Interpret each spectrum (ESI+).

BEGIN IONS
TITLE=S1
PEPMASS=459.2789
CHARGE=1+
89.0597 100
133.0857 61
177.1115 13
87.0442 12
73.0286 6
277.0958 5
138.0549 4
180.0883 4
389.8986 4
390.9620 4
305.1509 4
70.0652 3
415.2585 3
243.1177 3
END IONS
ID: [M+H]+ of C20H42O11: decaethylene glycol, OCCOCCOCCOCCOCCOCCOCCOCCOCCOCCO. Likely class: Organooxygen compounds. Eluted at 1.1 min.
Possible structures for C20H42O11 [M+H]+ (probability): decaethylene glycol, OCCOCCOCCOCCOCCOCCOCCOCCOCCOCCO 90% | other 10%
Peak formulas, by exact mass: m/z 177.1115 C8H17O4+ (piece *CCOCCOCCOCCO) | m/z 89.0597 C4H9O2+ (piece *CCOCCO) | m/z 87.0442 C4H7O2+ | m/z 73.0286 C3H5O2+

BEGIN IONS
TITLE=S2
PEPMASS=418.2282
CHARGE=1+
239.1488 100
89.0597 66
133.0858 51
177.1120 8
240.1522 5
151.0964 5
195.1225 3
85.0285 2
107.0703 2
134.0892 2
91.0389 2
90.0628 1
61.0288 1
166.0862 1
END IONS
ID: C16H36NO11+; most likely C16H32O11 as [M+NH4]+. No structure assigned. Eluted at 0.6 min.
Possible structures for C16H32O11 [M+NH4]+ (probability): OCCOCCOCCOCCOCCOC1OC(CO)C(O)C(O)C1O (in silico) 20% | other 80%
Peak formulas, by exact mass: m/z 239.1488 C10H23O6+ (C6H13NO5 lost) | m/z 177.1120 C8H17O4+ | m/z 151.0964 C6H15O4+ | m/z 89.0597 C4H9O2+

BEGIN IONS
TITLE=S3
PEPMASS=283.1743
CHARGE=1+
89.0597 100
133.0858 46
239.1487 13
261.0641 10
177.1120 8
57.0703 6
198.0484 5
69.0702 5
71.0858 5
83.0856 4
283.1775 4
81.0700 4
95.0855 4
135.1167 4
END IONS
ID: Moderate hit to Hexaethylene glycol, OCCOCCOCCOCCOCCOCCO; C12H26O7 as [M+H]+. The formula is firmer than the structure. Eluted at 1.1 min.
Peak formulas, by exact mass: m/z 283.1775 C12H27O7+ precursor | m/z 239.1487 C10H23O6+ (C2H4O lost) | m/z 177.1120 C8H17O4+ (C4H10O3 lost) | m/z 89.0597 C4H9O2+ (C8H18O5 lost)

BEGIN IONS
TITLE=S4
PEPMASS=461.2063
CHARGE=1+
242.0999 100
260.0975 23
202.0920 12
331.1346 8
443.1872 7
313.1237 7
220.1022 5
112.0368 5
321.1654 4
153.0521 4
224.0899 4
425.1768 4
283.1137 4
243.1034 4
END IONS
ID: Unassigned. Eluted at 0.5 min.

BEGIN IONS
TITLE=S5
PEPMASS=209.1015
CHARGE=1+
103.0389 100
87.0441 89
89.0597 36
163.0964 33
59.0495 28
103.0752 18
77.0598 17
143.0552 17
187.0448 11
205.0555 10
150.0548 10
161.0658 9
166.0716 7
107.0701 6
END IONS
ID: Composition C8H17O6+; not identified further. Eluted at 0.4 min.
Peak formulas, by exact mass: m/z 163.0964 C7H15O4+ (CH2O2 lost) | m/z 107.0701 C4H11O3+ (C4H6O3 lost) | m/z 103.0752 C5H11O2+ (C3H6O4 lost) | m/z 103.0389 C4H7O3+ (C4H10O3 lost) | m/z 89.0597 C4H9O2+ (C4H8O4 lost) | m/z 87.0441 C4H7O2+ (C4H10O4 lost) | m/z 77.0598 C3H9O2+ (C5H8O4 lost) | m/z 59.0495 C3H7O+ (C5H10O5 lost)

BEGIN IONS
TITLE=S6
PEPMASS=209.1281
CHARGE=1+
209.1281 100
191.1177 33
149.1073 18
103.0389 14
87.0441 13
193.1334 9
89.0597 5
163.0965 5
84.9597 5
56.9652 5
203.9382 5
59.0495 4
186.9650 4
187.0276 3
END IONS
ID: Composition C11H17N2O2+; not identified further. Eluted at 0.6 min.
Peak formulas, by exact mass: m/z 209.1281 C11H17N2O2+ precursor | m/z 191.1177 C11H15N2O+ (H2O lost) | m/z 149.1073 C9H13N2+ (C2H4O2 lost) | m/z 87.0441 C4H7O2+ (C7H10N2 lost) | m/z 59.0495 C3H7O+ (C8H10N2O lost)

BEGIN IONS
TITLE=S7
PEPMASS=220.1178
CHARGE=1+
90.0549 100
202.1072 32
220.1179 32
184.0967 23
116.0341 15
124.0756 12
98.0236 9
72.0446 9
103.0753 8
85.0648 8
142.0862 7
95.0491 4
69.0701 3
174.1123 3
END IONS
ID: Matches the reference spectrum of pantothenic acid. Formula C9H17NO5, ion [M+H]+, structure OCC(C)(C)C(O)C(=O)NCCC(=O)O. Eluted at 0.5 min.
Peak formulas, by exact mass: m/z 220.1179 C9H18NO5+ precursor | m/z 202.1072 C9H16NO4+ (H2O lost) | m/z 184.0967 C9H14NO3+ (2 H2O lost) | m/z 174.1123 C8H16NO3+ (CH2O2 lost) | m/z 142.0862 C7H12NO2+ (C2H6O3 lost) | m/z 124.0756 C7H10NO+ (C2H8O4 lost) | m/z 116.0341 C4H6NO3+ (piece *C(=O)NCCC(=O)O) | m/z 103.0753 C5H11O2+ (piece *C(O)C(C)(C)CO) | m/z 98.0236 C4H4NO2+ (C5H14O3 lost) | m/z 95.0491 C6H7O+ (C3H11NO4 lost) | m/z 90.0549 C3H8NO2+ (C6H10O3 lost) | m/z 85.0648 C5H9O+ (C4H9NO4 lost) | m/z 72.0446 C3H6NO+ (C6H12O4 lost) | m/z 69.0701 C5H9+ (C4H9NO5 lost)

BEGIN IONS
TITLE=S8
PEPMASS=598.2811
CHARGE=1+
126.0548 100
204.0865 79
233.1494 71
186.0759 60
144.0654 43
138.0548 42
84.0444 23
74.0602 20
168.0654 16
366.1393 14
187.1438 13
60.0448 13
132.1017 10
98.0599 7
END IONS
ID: C24H44N3O14+; most likely C24H43N3O14 as [M+H]+. No structure assigned. Eluted at 0.5 min.
Possible structures for C24H43N3O14 [M+H]+ (probability): CCC(C)C(NC(=O)C(N)C(C)OC1OC(CO)C(O)C(OC2OC(CO)C(O)C(O)C2O)C1NC(C)=O)C(=O)O (in silico) 8% | CC(=O)NC1C(OC(C)C(N)C(=O)NC(CC(C)C)C(=O)O)OC(CO)C(O)C1OC1OC(CO)C(O)C(O)C1O (in silico) 4% | other 88%
Peak formulas, by exact mass: m/z 366.1393 C14H24NO10+ | m/z 233.1494 C10H21N2O4+ | m/z 204.0865 C8H14NO5+ | m/z 187.1438 C9H19N2O2+ | m/z 186.0759 C8H12NO4+ | m/z 168.0654 C8H10NO3+ | m/z 144.0654 C6H10NO3+ | m/z 138.0548 C7H8NO2+ | m/z 132.1017 C6H14NO2+ | m/z 126.0548 C6H8NO2+ | m/z 98.0599 C5H8NO+ | m/z 84.0444 C4H6NO+ | m/z 74.0602 C3H8NO+ | m/z 60.0448 C2H6NO+

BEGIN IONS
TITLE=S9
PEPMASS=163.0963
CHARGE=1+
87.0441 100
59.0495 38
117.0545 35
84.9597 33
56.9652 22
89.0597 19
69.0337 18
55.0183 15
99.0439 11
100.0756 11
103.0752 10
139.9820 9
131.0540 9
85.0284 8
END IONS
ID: C7H15O4+; most likely C7H14O4 as [M+H]+. No structure assigned. Eluted at 0.6 min.
Possible structures for C7H14O4 [M+H]+ (probability): CC(O)CC(=O)OCCCO (in silico) 9% | [(2S)-2-hydroxypropyl] (3R)-3-hydroxybutanoate, CC(O)COC(=O)CC(C)O 8% | other 83%
Peak formulas, by exact mass: m/z 117.0545 C5H9O3+ (C2H6O lost) | m/z 103.0752 C5H11O2+ (C2H4O2 lost) | m/z 99.0439 C5H7O2+ (C2H8O2 lost) | m/z 89.0597 C4H9O2+ (C3H6O2 lost) | m/z 87.0441 C4H7O2+ (C3H8O2 lost) | m/z 85.0284 C4H5O2+ (C3H10O2 lost) | m/z 69.0337 C4H5O+ (C3H10O3 lost) | m/z 59.0495 C3H7O+ (C4H8O3 lost) | m/z 55.0183 C3H3O+ (C4H12O3 lost)

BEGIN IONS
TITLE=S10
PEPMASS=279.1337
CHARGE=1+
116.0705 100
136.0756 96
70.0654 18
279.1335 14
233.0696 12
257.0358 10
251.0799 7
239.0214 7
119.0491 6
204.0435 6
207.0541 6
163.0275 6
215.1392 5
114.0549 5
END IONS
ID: Formula C14H18N2O4, ion [M+H]+. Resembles tyrosyl-proline (NC(Cc1ccc(O)cc1)C(=O)N1CCCC1C(=O)O) but not peak for peak; possibly an isomer. Eluted at 0.7 min.
Peak formulas, by exact mass: m/z 279.1335 C14H19N2O4+ precursor | m/z 136.0756 C8H10NO+ (C6H9NO3 lost) | m/z 119.0491 C8H7O+ (C6H12N2O3 lost) | m/z 116.0705 C5H10NO2+ (C9H9NO2 lost) | m/z 114.0549 C5H8NO2+ (C9H11NO2 lost) | m/z 70.0654 C4H8N+

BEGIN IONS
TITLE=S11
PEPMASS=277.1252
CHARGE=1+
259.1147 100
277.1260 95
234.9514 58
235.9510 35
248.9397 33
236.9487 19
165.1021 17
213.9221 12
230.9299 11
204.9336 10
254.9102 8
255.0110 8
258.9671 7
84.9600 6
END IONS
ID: Unknown. Eluted at 1.0 min.

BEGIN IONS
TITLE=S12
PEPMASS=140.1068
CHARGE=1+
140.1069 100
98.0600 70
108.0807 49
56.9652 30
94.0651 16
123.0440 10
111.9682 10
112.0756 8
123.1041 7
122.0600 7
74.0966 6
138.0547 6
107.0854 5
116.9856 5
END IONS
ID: C8H14NO+; most likely C8H13NO as [M+H]+. No structure assigned. Eluted at 1.1 min.
Peak formulas, by exact mass: m/z 140.1069 C8H14NO+ precursor | m/z 112.0756 C6H10NO+ (C2H4 lost) | m/z 108.0807 C7H10N+ (CH4O lost) | m/z 98.0600 C5H8NO+ (C3H6 lost) | m/z 94.0651 C6H8N+ (C2H6O lost) | m/z 74.0966 C4H12N+ (C4H2O lost)

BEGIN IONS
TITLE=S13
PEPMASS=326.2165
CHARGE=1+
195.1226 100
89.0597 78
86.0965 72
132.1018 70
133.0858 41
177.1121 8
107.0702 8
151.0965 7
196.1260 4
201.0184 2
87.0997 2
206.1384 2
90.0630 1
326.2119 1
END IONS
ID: Composition C14H32NO7+; not identified further. This ion alone may not settle the call. Eluted at 0.4 min.
Peak formulas, by exact mass: m/z 195.1226 C8H19O5+ (C6H13NO2 lost) | m/z 177.1121 C8H17O4+ (C6H15NO3 lost) | m/z 151.0965 C6H15O4+ (C8H17NO3 lost) | m/z 132.1018 C6H14NO2+ (C8H18O5 lost) | m/z 107.0702 C4H11O3+ | m/z 89.0597 C4H9O2+ | m/z 86.0965 C5H12N+

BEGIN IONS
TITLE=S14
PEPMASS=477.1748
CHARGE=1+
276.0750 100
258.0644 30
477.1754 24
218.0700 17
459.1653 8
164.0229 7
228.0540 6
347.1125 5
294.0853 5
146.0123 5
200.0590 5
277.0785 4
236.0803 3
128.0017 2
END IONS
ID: Not annotated. Eluted at 0.5 min.

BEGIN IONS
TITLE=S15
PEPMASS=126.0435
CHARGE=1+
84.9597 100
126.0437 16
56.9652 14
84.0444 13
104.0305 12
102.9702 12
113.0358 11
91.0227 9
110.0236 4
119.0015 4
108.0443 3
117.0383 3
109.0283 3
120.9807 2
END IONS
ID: No confident match or formula. Eluted at 0.5 min.

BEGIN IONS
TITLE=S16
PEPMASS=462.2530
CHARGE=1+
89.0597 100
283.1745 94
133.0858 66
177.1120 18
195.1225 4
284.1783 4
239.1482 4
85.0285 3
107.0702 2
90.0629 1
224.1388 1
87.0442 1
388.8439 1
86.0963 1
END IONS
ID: C18H40NO12+; most likely C18H36O12 as [M+NH4]+. No structure assigned. Eluted at 0.8 min.
Possible structures for C18H36O12 [M+NH4]+ (probability): OCCOCCOCCOCCOCCOCCOC1OC(CO)C(O)C(O)C1O (in silico) 20% | other 80%
Peak formulas, by exact mass: m/z 283.1745 C12H27O7+ (C6H13NO5 lost) | m/z 195.1225 C8H19O5+ | m/z 177.1120 C8H17O4+ | m/z 89.0597 C4H9O2+

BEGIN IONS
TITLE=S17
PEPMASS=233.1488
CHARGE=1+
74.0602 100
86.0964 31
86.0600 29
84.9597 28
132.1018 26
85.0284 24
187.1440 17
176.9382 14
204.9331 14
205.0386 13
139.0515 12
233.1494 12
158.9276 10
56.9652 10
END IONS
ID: C10H21N2O4+; most likely C10H20N2O4 as [M+H]+. No structure assigned. Eluted at 0.7 min.
Possible structures for C10H20N2O4 [M+H]+ (probability): Threonylleucine, CC(C)CC(NC(=O)C(N)C(C)O)C(=O)O 17% | Thr-Ile, CCC(C)C(NC(=O)C(N)C(C)O)C(=O)O 8% | other 75%
Peak formulas, by exact mass: m/z 233.1494 C10H21N2O4+ precursor | m/z 187.1440 C9H19N2O2+ (CH2O2 lost) | m/z 132.1018 C6H14NO2+ (C4H7NO2 lost) | m/z 86.0964 C5H12N+ (C5H9NO4 lost) | m/z 86.0600 C4H8NO+ (C6H13NO3 lost) | m/z 85.0284 C4H5O2+ (C6H16N2O2 lost) | m/z 74.0602 C3H8NO+ (C7H13NO3 lost)

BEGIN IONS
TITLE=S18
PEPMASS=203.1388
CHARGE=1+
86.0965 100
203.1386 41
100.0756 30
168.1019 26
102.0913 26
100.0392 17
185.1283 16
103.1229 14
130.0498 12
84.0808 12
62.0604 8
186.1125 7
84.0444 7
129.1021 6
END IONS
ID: Composition C9H19N2O3+; not identified further. Eluted at 0.4 min.
Peak formulas, by exact mass: m/z 203.1386 C9H19N2O3+ precursor | m/z 186.1125 C9H16NO3+ (NH3 lost) | m/z 185.1283 C9H17N2O2+ (H2O lost) | m/z 168.1019 C9H14NO2+ (H2O + NH3 lost) | m/z 130.0498 C5H8NO3+ (C4H11N lost) | m/z 129.1021 C6H13N2O+ (C3H6O2 lost) | m/z 103.1229 C5H15N2+ (C4H4O3 lost) | m/z 102.0913 C5H12NO+ (C4H7NO2 lost) | m/z 100.0756 C5H10NO+ (C4H9NO2 lost) | m/z 100.0392 C4H6NO2+ (C5H13NO lost) | m/z 86.0965 C5H12N+ (C4H7NO3 lost) | m/z 84.0808 C5H10N+ (C4H9NO3 lost) | m/z 84.0444 C4H6NO+ (C5H13NO2 lost) | m/z 62.0604 C2H8NO+ (C7H11NO2 lost)

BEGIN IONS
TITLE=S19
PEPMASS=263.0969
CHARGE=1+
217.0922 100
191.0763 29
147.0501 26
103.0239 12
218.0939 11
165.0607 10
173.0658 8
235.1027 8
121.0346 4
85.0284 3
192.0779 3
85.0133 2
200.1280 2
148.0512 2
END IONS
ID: No confident match or formula. Eluted at 0.5 min.

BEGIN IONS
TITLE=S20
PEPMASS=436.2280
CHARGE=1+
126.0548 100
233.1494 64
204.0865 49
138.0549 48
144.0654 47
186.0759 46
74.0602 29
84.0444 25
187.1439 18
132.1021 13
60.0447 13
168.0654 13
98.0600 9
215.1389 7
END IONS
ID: C18H34N3O9+; most likely C18H33N3O9 as [M+H]+. No structure assigned. Eluted at 0.6 min.
Possible structures for C18H33N3O9 [M+H]+ (probability): CC(=O)NC1C(OC(C)C(N)C(=O)NC(CC(C)C)C(=O)O)OC(CO)C(O)C1O (in silico) 10% | CCC(C)C(NC(=O)C(N)C(C)OC1OC(CO)C(O)C(O)C1NC(C)=O)C(=O)O (in silico) 6% | other 84%
Peak formulas, by exact mass: m/z 233.1494 C10H21N2O4+ | m/z 215.1389 C10H19N2O3+ | m/z 204.0865 C8H14NO5+ | m/z 187.1439 C9H19N2O2+ | m/z 186.0759 C8H12NO4+ | m/z 168.0654 C8H10NO3+ | m/z 144.0654 C6H10NO3+ | m/z 138.0549 C7H8NO2+ | m/z 132.1021 C6H14NO2+ | m/z 126.0548 C6H8NO2+ | m/z 98.0600 C5H8NO+ | m/z 84.0444 C4H6NO+ | m/z 74.0602 C3H8NO+ | m/z 60.0447 C2H6NO+

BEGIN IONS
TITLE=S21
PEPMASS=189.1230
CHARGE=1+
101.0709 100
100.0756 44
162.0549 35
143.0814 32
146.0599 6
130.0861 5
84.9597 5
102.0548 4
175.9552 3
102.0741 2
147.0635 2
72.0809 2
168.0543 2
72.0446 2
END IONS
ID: C8H17N2O3+; most likely C8H16N2O3 as [M+H]+. No structure assigned. Eluted at 1.1 min.
Peak formulas, by exact mass: m/z 143.0814 C6H11N2O2+ (C2H6O lost) | m/z 130.0861 C6H12NO2+ (C2H5NO lost) | m/z 101.0709 C4H9N2O+ (C4H8O2 lost) | m/z 100.0756 C5H10NO+ (C3H7NO2 lost)

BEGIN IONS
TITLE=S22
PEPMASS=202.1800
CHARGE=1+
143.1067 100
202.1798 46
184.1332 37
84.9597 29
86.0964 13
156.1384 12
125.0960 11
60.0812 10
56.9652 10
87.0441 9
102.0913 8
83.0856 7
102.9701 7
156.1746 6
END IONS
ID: Composition C11H24NO2+; not identified further. Eluted at 0.9 min.
Peak formulas, by exact mass: m/z 202.1798 C11H24NO2+ precursor | m/z 156.1746 C10H22N+ (CH2O2 lost) | m/z 156.1384 C9H18NO+ (C2H6O lost) | m/z 143.1067 C8H15O2+ (C3H9N lost) | m/z 125.0960 C8H13O+ (C3H11NO lost) | m/z 102.0913 C5H12NO+ (C6H12O lost) | m/z 87.0441 C4H7O2+ (C7H17N lost) | m/z 86.0964 C5H12N+ (C6H12O2 lost) | m/z 83.0856 C6H11+ (C5H13NO2 lost) | m/z 60.0812 C3H10N+ (C8H14O2 lost)

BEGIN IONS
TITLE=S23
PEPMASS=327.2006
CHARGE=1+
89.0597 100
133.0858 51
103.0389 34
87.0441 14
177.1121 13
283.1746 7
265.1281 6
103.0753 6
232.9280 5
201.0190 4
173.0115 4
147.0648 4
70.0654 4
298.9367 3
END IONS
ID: [M+H]+ of C14H30O8: heptaethylene glycol, OCCOCCOCCOCCOCCOCCOCCO. Likely class: Organooxygen compounds. Eluted at 1.0 min.
Possible structures for C14H30O8 [M+H]+ (probability): heptaethylene glycol, OCCOCCOCCOCCOCCOCCOCCO 93% | other 7%
Peak formulas, by exact mass: m/z 283.1746 C12H27O7+ (C2H4O lost) | m/z 265.1281 C11H21O7+ (C3H10O lost) | m/z 177.1121 C8H17O4+ (piece *CCOCCOCCOCCO) | m/z 103.0753 C5H11O2+ | m/z 103.0389 C4H7O3+ | m/z 89.0597 C4H9O2+ (piece *CCOCCO) | m/z 87.0441 C4H7O2+

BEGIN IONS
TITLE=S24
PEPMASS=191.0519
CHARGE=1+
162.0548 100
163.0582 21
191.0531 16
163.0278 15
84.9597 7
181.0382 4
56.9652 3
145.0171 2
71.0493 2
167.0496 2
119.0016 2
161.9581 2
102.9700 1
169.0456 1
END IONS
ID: Unassigned. Eluted at 1.0 min.

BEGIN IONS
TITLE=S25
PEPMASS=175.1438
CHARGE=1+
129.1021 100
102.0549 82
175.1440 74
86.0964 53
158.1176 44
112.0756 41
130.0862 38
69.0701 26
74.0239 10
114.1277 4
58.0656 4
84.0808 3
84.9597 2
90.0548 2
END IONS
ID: C8H19N2O2+; most likely C8H18N2O2 as [M+H]+. No structure assigned. Eluted at 0.6 min.
Possible structures for C8H18N2O2 [M+H]+ (probability): ethyl N-(5-aminopentyl)carbamate, CCOC(=O)NCCCCCN 13% | CC(O)C(=O)NCCCCCN (in silico) 7% | other 80%
Peak formulas, by exact mass: m/z 175.1440 C8H19N2O2+ precursor | m/z 158.1176 C8H16NO2+ (NH3 lost) | m/z 130.0862 C6H12NO2+ (C2H7N lost) | m/z 129.1021 C6H13N2O+ (C2H6O lost) | m/z 112.0756 C6H10NO+ (C2H9NO lost) | m/z 102.0549 C4H8NO2+ (C4H11N lost) | m/z 86.0964 C5H12N+ (C3H7NO2 lost) | m/z 74.0239 C2H4NO2+ (C6H15N lost) | m/z 69.0701 C5H9+ (C3H10N2O2 lost)

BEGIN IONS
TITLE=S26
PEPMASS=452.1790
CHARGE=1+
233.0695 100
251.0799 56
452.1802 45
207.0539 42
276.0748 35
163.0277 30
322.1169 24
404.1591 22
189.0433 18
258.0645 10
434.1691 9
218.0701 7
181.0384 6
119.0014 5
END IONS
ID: Not annotated. Eluted at 0.5 min.

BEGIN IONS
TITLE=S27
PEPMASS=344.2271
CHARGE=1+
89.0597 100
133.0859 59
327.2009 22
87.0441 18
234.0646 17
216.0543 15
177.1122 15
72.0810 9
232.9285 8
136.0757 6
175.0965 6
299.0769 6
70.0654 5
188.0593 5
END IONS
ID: [M+NH4]+ of C14H30O8: heptaethylene glycol, OCCOCCOCCOCCOCCOCCOCCO. Eluted at 0.9 min.
Possible structures for C14H30O8 [M+NH4]+ (probability): heptaethylene glycol, OCCOCCOCCOCCOCCOCCOCCO 91% | other 9%
Peak formulas, by exact mass: m/z 327.2009 C14H31O8+ (NH3 lost) | m/z 177.1122 C8H17O4+ (piece *CCOCCOCCOCCO) | m/z 175.0965 C8H15O4+ (C6H19NO4 lost) | m/z 89.0597 C4H9O2+ (piece *CCOCCO) | m/z 87.0441 C4H7O2+

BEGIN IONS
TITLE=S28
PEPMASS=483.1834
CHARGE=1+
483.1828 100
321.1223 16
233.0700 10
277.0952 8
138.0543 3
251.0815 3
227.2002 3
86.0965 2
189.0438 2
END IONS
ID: No confident match or formula. Eluted at 1.1 min.

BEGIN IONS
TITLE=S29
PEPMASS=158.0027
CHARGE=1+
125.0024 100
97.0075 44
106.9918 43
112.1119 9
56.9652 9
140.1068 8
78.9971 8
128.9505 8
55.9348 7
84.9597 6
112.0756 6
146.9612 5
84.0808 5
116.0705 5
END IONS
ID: Not annotated. Eluted at 1.0 min.

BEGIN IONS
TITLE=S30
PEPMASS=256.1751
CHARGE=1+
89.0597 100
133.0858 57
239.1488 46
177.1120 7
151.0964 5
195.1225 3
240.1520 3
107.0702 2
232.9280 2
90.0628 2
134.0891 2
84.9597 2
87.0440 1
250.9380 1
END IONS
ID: Formula C10H22O6, ion [M+NH4]+. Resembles pentaethylene glycol (OCCOCCOCCOCCOCCO) but not peak for peak; possibly an isomer. Eluted at 0.6 min.
Peak formulas, by exact mass: m/z 177.1120 C8H17O4+ (C2H9NO2 lost) | m/z 89.0597 C4H9O2+ (C6H17NO4 lost) | m/z 87.0440 C4H7O2+ (C6H19NO4 lost)

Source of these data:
Species: Homo sapiens
Mass spectrometer: Q Exactive
Study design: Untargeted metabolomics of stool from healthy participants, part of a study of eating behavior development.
Clinical group: healthy
Method: C18 RP-UHPLC, Q Exactive, positive mode
Extract: ethanol-water (9:1)
Material: stool
Title: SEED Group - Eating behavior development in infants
Keywords: Metabolomics
